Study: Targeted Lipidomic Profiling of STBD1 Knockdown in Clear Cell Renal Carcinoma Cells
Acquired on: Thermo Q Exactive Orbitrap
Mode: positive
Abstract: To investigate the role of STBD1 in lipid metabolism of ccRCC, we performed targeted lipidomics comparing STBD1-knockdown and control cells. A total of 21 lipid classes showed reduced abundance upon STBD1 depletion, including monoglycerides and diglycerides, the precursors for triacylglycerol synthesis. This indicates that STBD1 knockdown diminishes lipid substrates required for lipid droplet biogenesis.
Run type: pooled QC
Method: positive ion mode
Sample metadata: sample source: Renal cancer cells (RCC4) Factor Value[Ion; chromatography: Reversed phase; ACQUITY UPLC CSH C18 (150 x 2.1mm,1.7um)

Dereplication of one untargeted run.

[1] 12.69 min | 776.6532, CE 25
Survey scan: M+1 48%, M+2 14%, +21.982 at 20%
86.097 (3%) 184.073 (100%)(C5H15NO4P+)
-> Ion C44H91NO7P+, likely [M+H]+ of C44H90NO7P; structure open. Estimated probability 0.99.

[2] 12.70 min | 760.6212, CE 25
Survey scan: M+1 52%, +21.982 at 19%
85.102 (14%)(C6H13+) 86.097 (4%) 184.074 (100%)(C5H15NO4P+) 299.062 (3%)
619.603 (23%)
-> The ion is C43H87NO7P+. Estimated probability 1.00.

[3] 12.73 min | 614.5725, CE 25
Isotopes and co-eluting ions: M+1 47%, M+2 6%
81.071 (7%)(C6H9+) 83.086 (5%)(C6H11+) 85.102 (8%)(C6H13+) 89.060 (15%)
95.086 (13%)(C7H11+) 97.101 (10%)(C7H13+) 109.102 (8%)(C8H13+) 133.086 (13%)
175.221 (5%) 177.112 (6%) 264.269 (6%)(C18H34N+) 313.274 (70%)
341.305 (63%) 439.363 (5%) 533.110 (6%) 579.536 (100%)(C37H71O4+ (H2O + NH3 lost))
-> DG 16:0_18:0, C37H72O5, [M+NH4]+; diacylglycerol by its class-specific fragments. The spectrum gives chain length, not branching or attachment site.

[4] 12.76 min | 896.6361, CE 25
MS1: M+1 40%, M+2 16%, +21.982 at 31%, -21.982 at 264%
110.022 (4%)(C3H5NNaO2+) 120.967 (13%) 184.073 (63%) 207.998 (100%)(C3H8NNaO6P+)
689.645 (15%)(C43H86NaO4+) 711.631 (10%) 828.575 (5%)(C43H84NNaO10P+ (C5H8 lost)) 838.682 (4%)
896.635 (7%)(C48H92NNaO10P+ precursor)
-> Lipid PS 42:1 (C48H92NO10P, [M+Na]+); chains and positions are not fixed. Estimated probability 0.98.

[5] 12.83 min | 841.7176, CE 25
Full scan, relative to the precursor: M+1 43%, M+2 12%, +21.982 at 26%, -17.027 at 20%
86.097 (5%)(C5H12N+) 146.981 (3%) 184.074 (100%)(C5H15NO4P+) 579.024 (3%)
-> Lipid SM 44:2;O2 (C49H97N2O6P, [M+H]+); chains and positions are not fixed. Estimated probability 0.95.

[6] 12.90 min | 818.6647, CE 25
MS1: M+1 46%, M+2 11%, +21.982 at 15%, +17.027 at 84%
86.097 (3%) 184.074 (100%)(C5H15NO4P+) 185.077 (9%) 186.078 (8%)
818.653 (3%)
-> [M+H]+ of PC 38:0, C46H92NO8P (rule-based lipid annotation). Sum composition; the individual chains are not resolved.

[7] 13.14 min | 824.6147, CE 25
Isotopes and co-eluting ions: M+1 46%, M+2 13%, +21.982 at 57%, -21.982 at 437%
75.955 (5%) 86.091 (4%) 87.061 (4%) 120.967 (47%)
142.843 (4%) 164.008 (100%)(C2H8NNaO4P+) 184.073 (28%) 243.065 (5%)
249.209 (5%) 507.860 (4%) 661.612 (31%)(C41H82NaO4+) 683.594 (58%)
701.607 (6%)(C43H82NaO5+) 781.569 (20%) 824.617 (43%)(C45H88NNaO8P+ precursor)
-> The ion is C45H88NNaO8P+. Class: Glycerophospholipids. This ion alone may not settle the call. Estimated probability 0.98.

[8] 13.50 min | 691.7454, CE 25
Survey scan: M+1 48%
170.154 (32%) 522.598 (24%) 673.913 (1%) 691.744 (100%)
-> No annotation.

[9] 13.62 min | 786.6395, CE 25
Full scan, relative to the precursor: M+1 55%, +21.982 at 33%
86.098 (3%) 97.102 (5%)(C7H13+) 105.956 (3%) 111.118 (4%)
135.117 (5%)(C10H15+) 184.073 (100%)(C5H15NO4P+) 321.320 (3%) 339.290 (7%)(C21H39O3+)
392.293 (18%)(C24H40O4+•) 395.352 (58%) 400.440 (4%) 423.384 (8%)
645.626 (5%) 745.115 (3%)
-> The ion is C45H89NO7P+. Class: Glycerophospholipids. Estimated probability 1.00.

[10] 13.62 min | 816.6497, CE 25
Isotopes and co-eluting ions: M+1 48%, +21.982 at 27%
83.086 (6%)(C6H11+) 92.124 (4%) 95.086 (7%)(C7H11+) 137.925 (4%)
184.074 (100%)(C5H15NO4P+) 185.077 (9%) 400.293 (4%) 675.628 (62%)
-> The ion is best explained as C46H91NO8P+.

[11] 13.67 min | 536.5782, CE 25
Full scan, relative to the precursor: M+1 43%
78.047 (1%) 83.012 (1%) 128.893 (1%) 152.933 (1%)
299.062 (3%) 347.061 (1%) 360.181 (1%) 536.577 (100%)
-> Not annotated.

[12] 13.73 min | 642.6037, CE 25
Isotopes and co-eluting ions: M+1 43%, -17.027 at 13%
81.070 (7%)(C6H9+) 83.086 (7%)(C6H11+) 85.102 (8%)(C6H13+) 95.086 (17%)(C7H11+)
97.102 (13%)(C7H13+) 104.994 (6%) 105.046 (5%) 123.117 (9%)(C9H15+)
341.305 (78%) 541.050 (6%) 598.068 (7%) 607.566 (100%)
-> Head-group and chain ions give diacylglycerol: DG 18:0_18:0, C39H76O5, [M+NH4]+.

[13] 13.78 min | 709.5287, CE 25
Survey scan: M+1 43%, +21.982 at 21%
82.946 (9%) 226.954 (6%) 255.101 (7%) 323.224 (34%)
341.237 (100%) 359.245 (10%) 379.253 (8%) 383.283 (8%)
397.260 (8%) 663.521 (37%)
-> Unassigned.

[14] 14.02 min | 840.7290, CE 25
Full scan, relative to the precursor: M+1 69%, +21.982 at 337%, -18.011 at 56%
252.269 (8%)(C17H34N+) 264.269 (100%) 280.300 (4%) 282.279 (8%)
292.300 (35%) 310.310 (3%) 642.656 (9%)(C44H84NO+) 644.668 (3%)
660.667 (15%)(C44H86NO2+) 822.721 (10%)(C50H96NO7+ (H2O lost))
-> Lipid: HexCer 44:1;O2 (C50H97NO8, [M+H]+).

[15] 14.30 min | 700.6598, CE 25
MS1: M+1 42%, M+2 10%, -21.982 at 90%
102.129 (2%)(C6H16N+) 173.927 (1%) 582.586 (2%)(C37H76NO3+) 700.658 (100%)(C44H87NNaO3+ precursor)
-> Lipid Cer 44:1;O2 (C44H87NO3, [M+Na]+); chains and positions are not fixed. This ion alone may not settle the call. Estimated probability 0.93.

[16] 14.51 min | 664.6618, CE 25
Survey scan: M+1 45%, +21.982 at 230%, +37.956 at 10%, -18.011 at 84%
99.092 (7%) 238.087 (5%) 252.269 (12%) 264.242 (10%)
264.268 (100%) 264.294 (9%) 266.282 (6%) 278.284 (51%)
282.279 (11%) 296.295 (9%)(C19H38NO+) 315.878 (5%) 405.247 (5%)
409.106 (5%) 439.202 (6%) 440.208 (9%) 485.349 (6%)
495.268 (25%) 496.268 (55%) 551.327 (12%) 552.332 (45%)
608.399 (23%) 646.647 (13%)
-> Lipid: Cer 43:1;O2 (C43H85NO3, [M+H]+). Only the total of carbons and double bonds is known.

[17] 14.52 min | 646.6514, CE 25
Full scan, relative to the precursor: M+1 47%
250.253 (3%) 252.269 (10%)(C17H34N+) 264.269 (100%) 264.297 (4%)
266.284 (4%) 278.285 (38%) 282.279 (14%) 292.299 (3%)
296.295 (6%)(C19H38NO+) 628.639 (4%) 646.656 (8%)(C43H84NO2+ precursor)
-> ceramide; Cer 43:1;O2; C43H85NO3; [M+H-H2O]+. Only the total of carbons and double bonds is known.

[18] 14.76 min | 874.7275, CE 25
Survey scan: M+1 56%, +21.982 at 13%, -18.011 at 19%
86.097 (5%)(C5H12N+) 184.074 (100%)(C5H15NO4P+) 874.723 (4%)(C50H101NO8P+ precursor)
-> Lipid PC 42:0 (C50H100NO8P, [M+H]+); chains and positions are not fixed. Estimated probability 1.00.

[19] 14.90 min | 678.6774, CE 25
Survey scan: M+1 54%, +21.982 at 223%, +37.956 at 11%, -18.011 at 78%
252.268 (10%) 264.269 (100%) 280.300 (5%) 282.279 (14%)
292.300 (42%) 310.311 (6%)(C20H40NO+) 642.652 (6%) 660.665 (14%)
-> Lipid: Cer 44:1;O2 (C44H87NO3, [M+H]+). Sum composition; the individual chains are not resolved.

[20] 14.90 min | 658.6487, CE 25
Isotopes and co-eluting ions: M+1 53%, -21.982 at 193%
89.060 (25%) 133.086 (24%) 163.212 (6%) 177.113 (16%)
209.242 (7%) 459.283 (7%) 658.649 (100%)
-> Ion C42H85NNaO2+, likely [M+Na]+ of C42H85NO2; structure open. This ion alone may not settle the call. Estimated probability 0.93.

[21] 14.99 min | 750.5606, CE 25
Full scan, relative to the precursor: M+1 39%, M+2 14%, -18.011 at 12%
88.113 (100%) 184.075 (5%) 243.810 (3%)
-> Not annotated.

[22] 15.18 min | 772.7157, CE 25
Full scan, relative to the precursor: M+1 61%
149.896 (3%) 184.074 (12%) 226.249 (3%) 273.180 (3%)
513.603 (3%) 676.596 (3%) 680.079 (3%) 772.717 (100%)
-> No confident match or formula.
